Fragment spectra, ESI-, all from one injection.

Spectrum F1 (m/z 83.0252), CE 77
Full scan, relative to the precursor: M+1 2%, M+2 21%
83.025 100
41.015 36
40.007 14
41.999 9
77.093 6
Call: Ion C3H3N2O-, likely [M-H]- of C3H4N2O; structure open. RT 194 s.
Structure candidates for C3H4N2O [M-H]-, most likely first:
- N-cyanoacetamide, CC(=O)NC#N 24%
- other 76%
Peak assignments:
- 83.025 precursor
- 41.999 CNO- loss of C2H3N

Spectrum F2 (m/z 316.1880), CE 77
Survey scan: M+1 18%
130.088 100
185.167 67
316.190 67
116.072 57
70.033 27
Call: Ion C14H26N3O5-, likely [M-H]- of C14H27N3O5; structure open. Class: Carboxylic acids and derivatives. RT 195 s.
Peak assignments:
- 316.190 precursor
- 185.167 C10H21N2O-
- 130.088 C6H12NO2-
- 116.072 C5H10NO2-

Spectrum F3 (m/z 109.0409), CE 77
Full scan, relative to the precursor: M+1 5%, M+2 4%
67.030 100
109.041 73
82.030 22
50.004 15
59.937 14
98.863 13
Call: Ion C5H5N2O-, likely [M-H]- of C5H6N2O; structure open. RT 196 s.
Structure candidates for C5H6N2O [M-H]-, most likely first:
- 1-Acetylimidazole, CC(=O)n1ccnc1 30%
- N-[(Z)-2-cyanoethenyl]acetamide, CC(=O)NC=CC#N 5%
- other 65%
Peak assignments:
- 109.041 precursor
- 82.030 C4H4NO- loss of HCN
- 67.030 C3H3N2- loss of C2H2O
- 50.004 C3N- loss of C2H5NO

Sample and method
Source: Escherichia coli
Acquired on: Thermo Orbitrap Exploris 240
Material: bacterial cell pellet
Time: 4 h
Dose: 4x MIC
Strain: clinical isolate
Study: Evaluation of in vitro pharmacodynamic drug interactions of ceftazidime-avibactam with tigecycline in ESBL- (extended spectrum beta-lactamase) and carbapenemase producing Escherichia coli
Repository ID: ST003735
